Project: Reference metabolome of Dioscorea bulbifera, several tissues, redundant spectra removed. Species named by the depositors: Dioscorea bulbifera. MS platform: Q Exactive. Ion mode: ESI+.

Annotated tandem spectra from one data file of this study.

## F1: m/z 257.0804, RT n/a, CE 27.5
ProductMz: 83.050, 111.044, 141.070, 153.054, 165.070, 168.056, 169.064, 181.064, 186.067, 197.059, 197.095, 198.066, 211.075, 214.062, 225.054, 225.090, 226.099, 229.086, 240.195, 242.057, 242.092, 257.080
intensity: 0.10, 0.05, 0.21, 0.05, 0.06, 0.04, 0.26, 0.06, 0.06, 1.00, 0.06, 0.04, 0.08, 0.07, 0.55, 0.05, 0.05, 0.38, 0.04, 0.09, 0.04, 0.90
ion: C5H7O+, C6H7O2+, C11H9+, C8H9O3+, C13H9+, -, C12H9O+, C13H9O+, -, C13H9O2+, -, -, C14H11O2+, -, C14H9O3+, -, -, C14H13O3+, -, -, -, precursor
Composition C15H13O4+; not identified further. Confidence 1.00.

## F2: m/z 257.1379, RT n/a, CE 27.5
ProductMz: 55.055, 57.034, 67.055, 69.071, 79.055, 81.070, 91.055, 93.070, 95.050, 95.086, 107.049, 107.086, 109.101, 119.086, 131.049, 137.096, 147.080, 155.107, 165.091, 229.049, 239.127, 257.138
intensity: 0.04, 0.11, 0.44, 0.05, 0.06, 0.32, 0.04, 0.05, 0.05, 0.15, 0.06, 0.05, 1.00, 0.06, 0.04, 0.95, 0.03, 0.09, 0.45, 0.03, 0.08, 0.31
ion: C4H7+, C3H5O+, C5H7+, C5H9+, C6H7+, C6H9+, -, C7H9+, C6H7O+, C7H11+, C7H7O+, C8H11+, C8H13+, C9H11+, C9H7O+, C9H13O+, -, C9H15O2+, C10H13O2+, -, C13H19O4+, precursor
Composition C13H21O5+; not identified further. Confidence 0.96.

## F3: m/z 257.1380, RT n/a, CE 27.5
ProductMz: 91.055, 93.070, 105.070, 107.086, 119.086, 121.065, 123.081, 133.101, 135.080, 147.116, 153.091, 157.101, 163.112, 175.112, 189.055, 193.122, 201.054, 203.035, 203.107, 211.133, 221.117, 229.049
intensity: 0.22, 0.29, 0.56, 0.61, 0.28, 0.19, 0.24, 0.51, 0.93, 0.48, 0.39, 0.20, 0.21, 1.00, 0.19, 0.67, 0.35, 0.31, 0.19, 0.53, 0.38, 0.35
ion: C7H7+, C7H9+, C8H9+, C8H11+, C9H11+, C8H9O+, C8H11O+, C10H13+, C9H11O+, C11H15+, C9H13O2+, C12H13+, C11H15O+, C12H15O+, -, C12H17O2+, -, -, C13H15O2+, C12H19O3+, C13H17O3+, -
C13H21O5+; most likely C13H20O5 as [M+H]+. No structure assigned. Confidence 0.84.

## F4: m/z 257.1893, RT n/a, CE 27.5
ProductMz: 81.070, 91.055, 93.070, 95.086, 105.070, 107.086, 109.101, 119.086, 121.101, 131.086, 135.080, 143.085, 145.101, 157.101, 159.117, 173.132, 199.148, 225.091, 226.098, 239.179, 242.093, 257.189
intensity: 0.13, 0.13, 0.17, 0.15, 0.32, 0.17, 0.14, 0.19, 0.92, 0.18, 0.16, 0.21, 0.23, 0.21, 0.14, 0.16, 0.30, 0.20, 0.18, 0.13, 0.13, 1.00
ion: C6H9+, C7H7+, C7H9+, C7H11+, C8H9+, C8H11+, C8H13+, C9H11+, C9H13+, C10H11+, C9H11O+, C11H11+, C11H13+, C12H13+, C12H15+, C13H17+, C15H19+, -, -, C18H23+, -, precursor
Composition C18H25O+; not identified further. Confidence 1.00.

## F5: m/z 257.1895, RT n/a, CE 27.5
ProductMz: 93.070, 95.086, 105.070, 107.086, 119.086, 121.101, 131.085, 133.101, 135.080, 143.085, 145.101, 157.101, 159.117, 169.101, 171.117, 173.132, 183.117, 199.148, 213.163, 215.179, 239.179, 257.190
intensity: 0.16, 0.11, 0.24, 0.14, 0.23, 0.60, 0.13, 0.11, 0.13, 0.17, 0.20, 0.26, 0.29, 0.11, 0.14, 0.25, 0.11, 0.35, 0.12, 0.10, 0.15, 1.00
ion: C7H9+, C7H11+, C8H9+, C8H11+, C9H11+, C9H13+, C10H11+, C10H13+, C9H11O+, C11H11+, C11H13+, C12H13+, C12H15+, C13H13+, C13H15+, C13H17+, C14H15+, C15H19+, C16H21+, C16H23+, C18H23+, precursor
Composition C18H25O+; not identified further. Confidence 1.00.

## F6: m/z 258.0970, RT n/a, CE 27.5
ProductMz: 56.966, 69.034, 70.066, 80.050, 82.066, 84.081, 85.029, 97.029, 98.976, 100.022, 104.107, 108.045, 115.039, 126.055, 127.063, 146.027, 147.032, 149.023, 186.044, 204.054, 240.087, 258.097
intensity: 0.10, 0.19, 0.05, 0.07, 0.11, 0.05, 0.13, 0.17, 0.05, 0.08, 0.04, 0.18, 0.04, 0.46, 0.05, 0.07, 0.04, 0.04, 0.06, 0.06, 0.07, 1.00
ion: -, C4H5O+, C4H8N+, C5H6N+, C5H8N+, C5H10N+, C4H5O2+, C5H5O2+, -, -, -, C6H6NO+, C5H7O3+, C6H8NO2+, -, -, -, C8H5O3+, -, -, C11H14NO5+, precursor
Composition C11H16NO6+; not identified further. Confidence 1.00.

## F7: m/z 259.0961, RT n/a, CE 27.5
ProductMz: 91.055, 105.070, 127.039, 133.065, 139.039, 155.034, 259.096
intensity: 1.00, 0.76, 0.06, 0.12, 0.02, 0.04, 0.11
ion: C7H7+ benzyl/tropylium, C8H9+ (*CCc1ccccc1), C6H7O3+ (*c1c(O)cc(O)cc1O), C9H9O+ (*C(=O)CCc1ccccc1), C7H7O3+, C7H7O4+ (*C(=O)c1c(O)cc(O)cc1O), precursor
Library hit: 2',4',6'-Trihydroxydihydrochalcone; C15H14O4; [M+H]+; O=C(CCc1ccccc1)c1c(O)cc(O)cc1O.

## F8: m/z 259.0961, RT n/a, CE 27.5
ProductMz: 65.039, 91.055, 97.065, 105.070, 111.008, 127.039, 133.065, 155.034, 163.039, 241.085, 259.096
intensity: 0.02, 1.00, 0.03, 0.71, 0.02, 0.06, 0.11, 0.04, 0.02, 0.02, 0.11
ion: -, C7H7+ benzyl/tropylium, -, C8H9+ (*CCc1ccccc1), C5H3O3+, C6H7O3+ (*c1c(O)cc(O)cc1O), C9H9O+ (*C(=O)CCc1ccccc1), C7H7O4+ (*C(=O)c1c(O)cc(O)cc1O), C9H7O3+, C15H13O3+, precursor
2',4',6'-Trihydroxydihydrochalcone, C15H14O4, [M+H]+, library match (level 2). SMILES O=C(CCc1ccccc1)c1c(O)cc(O)cc1O

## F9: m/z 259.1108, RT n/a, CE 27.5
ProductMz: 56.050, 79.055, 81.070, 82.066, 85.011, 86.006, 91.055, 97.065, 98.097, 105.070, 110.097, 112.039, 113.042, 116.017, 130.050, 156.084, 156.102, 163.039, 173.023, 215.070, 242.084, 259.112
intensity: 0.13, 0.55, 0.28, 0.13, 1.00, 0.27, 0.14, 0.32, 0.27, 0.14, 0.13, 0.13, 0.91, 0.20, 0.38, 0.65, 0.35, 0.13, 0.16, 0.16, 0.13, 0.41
ion: C3H6N+, C6H7+, C6H9+, C5H8N+, C4H5S+, C3H4NS+, C7H7+, C6H9O+, C6H12N+, C8H9+, C7H12N+, C5H6NO2+, C6H9S+, C4H6NOS+, C5H8NO3+, C8H14NS+, C8H14NO2+, -, -, -, C11H16NO3S+, precursor
C11H19N2O3S+; most likely C11H18N2O3S as [M+H]+. No structure assigned. Confidence 0.77.

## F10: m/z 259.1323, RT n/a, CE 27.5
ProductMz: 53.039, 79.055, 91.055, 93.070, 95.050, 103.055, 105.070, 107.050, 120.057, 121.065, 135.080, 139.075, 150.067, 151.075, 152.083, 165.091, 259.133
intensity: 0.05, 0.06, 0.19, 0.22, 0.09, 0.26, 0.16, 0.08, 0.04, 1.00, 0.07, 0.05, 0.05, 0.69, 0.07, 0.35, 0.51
ion: -, C6H7+, C7H7+, C7H9+, C6H7O+, C8H7+, -, C7H7O+, -, C8H9O+, -, -, -, C9H11O2+, -, C10H13O2+, precursor
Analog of Batatasin V (COc1cc(CCc2ccccc2O)cc(OC)c1OC); mass difference -30.0106, -CH2O. 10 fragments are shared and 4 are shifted. So [M+H]+ of C16H18O3. The scaffold is a hypothesis.

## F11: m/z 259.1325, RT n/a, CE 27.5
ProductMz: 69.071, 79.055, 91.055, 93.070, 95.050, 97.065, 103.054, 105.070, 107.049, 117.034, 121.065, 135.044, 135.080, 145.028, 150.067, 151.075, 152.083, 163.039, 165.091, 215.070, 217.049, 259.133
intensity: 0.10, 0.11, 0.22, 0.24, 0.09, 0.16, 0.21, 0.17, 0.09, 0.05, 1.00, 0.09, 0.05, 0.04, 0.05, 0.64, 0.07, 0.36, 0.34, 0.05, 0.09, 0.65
ion: C5H9+, C6H7+, C7H7+, C7H9+, C6H7O+, C6H9O+, C8H7+, C8H9+, C7H7O+, C8H5O+, C8H9O+, C8H7O2+, C9H11O+, C9H5O2+, -, C9H11O2+, -, C9H7O3+, C10H13O2+, C13H11O3+, -, precursor
C16H19O3+; most likely C16H18O3 as [M+H]+. No structure assigned. Confidence 0.95.
Chance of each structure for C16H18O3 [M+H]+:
  3-[2-(3,5-dimethoxyphenyl)ethyl]phenol, COc1cc(CCc2cccc(O)c2)cc(OC)c1 0.11
  something else 0.89

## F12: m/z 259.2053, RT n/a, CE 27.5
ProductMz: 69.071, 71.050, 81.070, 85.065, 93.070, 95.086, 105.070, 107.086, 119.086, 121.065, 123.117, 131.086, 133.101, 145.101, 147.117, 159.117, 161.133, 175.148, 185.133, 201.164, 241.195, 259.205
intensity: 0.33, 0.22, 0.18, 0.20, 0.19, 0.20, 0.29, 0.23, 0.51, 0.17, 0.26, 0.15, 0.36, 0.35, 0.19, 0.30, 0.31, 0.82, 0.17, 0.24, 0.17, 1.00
ion: C5H9+, C4H7O+, C6H9+, C5H9O+, C7H9+, C7H11+, C8H9+, C8H11+, C9H11+, C8H9O+, C9H15+, C10H11+, C10H13+, C11H13+, C11H15+, C12H15+, C12H17+, C13H19+, C14H17+, C15H21+, C18H25+, precursor
Composition C18H27O+; not identified further. Confidence 1.00.
